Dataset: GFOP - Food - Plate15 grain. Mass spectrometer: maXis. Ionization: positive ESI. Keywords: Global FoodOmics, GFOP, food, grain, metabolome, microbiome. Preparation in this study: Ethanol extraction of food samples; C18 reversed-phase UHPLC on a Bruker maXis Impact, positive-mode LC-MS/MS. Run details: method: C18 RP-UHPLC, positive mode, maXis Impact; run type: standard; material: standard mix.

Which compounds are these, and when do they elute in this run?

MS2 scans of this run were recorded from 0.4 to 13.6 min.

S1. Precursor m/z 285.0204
92.050 ; intensité 564 <C6H6N+ (*c1ccc(N)cc1)> | 93.053 ; intensité 27 | 108.044 ; intensité 999 <C6H6NO+> | 109.048 ; intensité 54 | 110.060 ; intensité 87 <C6H8NO+> | 120.056 ; intensité 28 <C6H6N3+> | 130.016 ; intensité 131 <C4H5ClN3+ (*Nc1ccc(Cl)nn1)> | 132.014 ; intensité 43 | 156.011 ; intensité 871 <C6H6NO2S+ (*S(=O)(=O)c1ccc(N)cc1)> | 157.014 ; intensité 65 | 158.009 ; intensité 39
[M+H]+ of Sulfachloropyridazine (C10H9ClN4O2S); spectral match. Nc1ccc(S(=O)(=O)Nc2ccc(Cl)nn2)cc1. (Benzenoids / Benzene and substituted derivatives). RT 206 s.

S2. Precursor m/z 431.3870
136.091 ; intensité 27 | 137.098 ; intensité 52 | 164.081 ; intensité 142 | 165.091 ; intensité 999 <C10H13O2+> | 166.094 ; intensité 92 | 205.122 ; intensité 49 <C13H17O2+> | 431.383 ; intensité 45 <C29H51O2+ precursor>
[M+H]+ of C29H50O2: alpha-Tocopherol, Cc1c(C)c2c(c(C)c1O)CCC(C)(CCCC(C)CCCC(C)CCCC(C)C)O2, or an isomer much like it. Class: Prenol lipids. (p = 0.94). RT 819 s.
Candidates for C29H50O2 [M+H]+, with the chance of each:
  13% alpha-Tocopherol, Cc1c(C)c2c(c(C)c1O)CCC(C)(CCCC(C)CCCC(C)CCCC(C)C)O2
  87% not listed

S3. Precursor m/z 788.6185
89.058 ; intensité 61 | 95.085 ; intensité 103 <C7H11+> | 133.088 ; intensité 117 | 135.118 ; intensité 48 <C10H15+> | 144.079 ; intensité 86 | 151.150 ; intensité 51 | 166.090 ; intensité 80 | 177.111 ; intensité 58 | 184.073 ; intensité 999 <C5H15NO4P+> | 188.105 ; intensité 58 | 245.230 ; intensité 172 | 263.237 ; intensité 343 | 281.248 ; intensité 49 <C18H33O2+> | 307.196 ; intensité 49 | 307.262 ; intensité 715 | 308.265 ; intensité 183 | 453.320 ; intensité 63 | 537.334 ; intensité 101 | 538.342 ; intensité 56 | 677.459 ; intensité 65 | 745.423 ; intensité 72 | 788.616 ; intensité 99 <C44H87NO8P+ precursor>
PC 36:1, C44H86NO8P, [M+H]+; phosphatidylcholine by its class-specific fragments. Only the total of carbons and double bonds is known. RT 668 s.

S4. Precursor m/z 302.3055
102.092 ; intensité 49 | 106.086 ; intensité 84 | 284.295 ; intensité 105 <C18H38NO+ (loss of H2O)> | 302.305 ; intensité 999 <C18H40NO2+ precursor>
Composition C18H40NO2+; not identified further. (p = 1.00). RT 385 s.

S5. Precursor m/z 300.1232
184.112 ; intensité 40 | 212.106 ; intensité 106 <C14H14NO+ (loss of C3H4O3)> | 268.097 ; intensité 999 <C16H14NO3+ (loss of CH4O)> | 269.099 ; intensité 147 | 270.107 ; intensité 20 | 272.095 ; intensité 20 | 286.108 ; intensité 53 <C16H16NO4+ (loss of CH2)>
Ion C17H18NO4+, likely [M+H]+ of C17H17NO4; structure open. Class: Coumarins and derivatives. (p = 1.00). RT 339 s.
Candidates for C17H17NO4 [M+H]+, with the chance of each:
  20% COC(=O)c1cc2cc3c4c(c2oc1=O)CCCN4CCC3 (in silico)
  80% not listed

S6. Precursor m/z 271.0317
65.040 ; intensité 27 | 92.050 ; intensité 650 <C6H6N+ (*c1ccc(N)cc1)> | 93.054 ; intensité 39 | 108.045 ; intensité 999 <C6H6NO+> | 109.048 ; intensité 76 | 110.060 ; intensité 140 <C6H8NO+> | 116.027 ; intensité 111 <C3H6N3S+> | 120.056 ; intensité 46 <C6H6N3+> | 156.011 ; intensité 936 <C6H6NO2S+ (*S(=O)(=O)c1ccc(N)cc1)> | 157.014 ; intensité 52 | 158.008 ; intensité 28
Level 2: sulfamethizole | C9H10N4O2S2 | [M+H]+ | c1(N)ccc(S(=O)(=O)Nc2nnc(C)s2)cc1. Belongs to Benzene and substituted derivatives. RT 181 s.

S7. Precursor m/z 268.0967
156.081 ; intensité 18 | 184.112 ; intensité 598 <C13H14N+ (loss of C3O3)> | 185.115 ; intensité 80 | 196.113 ; intensité 24 | 212.107 ; intensité 519 <C14H14NO+ (loss of C2O2)> | 213.110 ; intensité 74 | 240.101 ; intensité 14 | 268.097 ; intensité 999 <C16H14NO3+ precursor>
Composition C16H14NO3+; not identified further. Class: Coumarins and derivatives. (p = 0.99). RT 365 s.

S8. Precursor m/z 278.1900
91.055 ; intensité 304 <C7H7+> | 105.071 ; intensité 480 <C8H9+> | 115.054 ; intensité 86 <C9H7+> | 117.070 ; intensité 600 <C9H9+> | 129.070 ; intensité 205 <C10H9+> | 155.085 ; intensité 397 <C12H11+> | 178.078 ; intensité 222 <C14H10+•> | 179.085 ; intensité 332 <C14H11+ (loss of C6H13N)> | 191.085 ; intensité 901 <C15H11+ (loss of C5H13N)> | 192.091 ; intensité 270 | 193.101 ; intensité 227 <C15H13+ (loss of C5H11N)> | 203.085 ; intensité 212 | 204.092 ; intensité 295 <C16H12+•> | 205.100 ; intensité 523 <C16H13+ (loss of C4H11N)> | 206.103 ; intensité 98 | 207.117 ; intensité 79 <C16H15+ (loss of C4H9N)> | 217.101 ; intensité 91 | 218.109 ; intensité 636 <C17H14+•> | 219.113 ; intensité 130 | 233.133 ; intensité 999 <C18H17+ (loss of C2H7N)> | 234.136 ; intensité 153 | 278.191 ; intensité 665 <C20H24N+ precursor>
Composition C20H24N+; not identified further. Class: Dibenzocycloheptenes. (p = 1.00). RT 305 s.

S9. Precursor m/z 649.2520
333.113 ; intensité 40 | 336.121 ; intensité 999 <C18H19NNaO4+> | 337.124 ; intensité 204 | 338.127 ; intensité 25 | 342.117 ; intensité 117 | 489.678 ; intensité 80 | 490.179 ; intensité 46
Composition C36H38N2NaO8+; not identified further. (p = 0.91). RT 363 s.
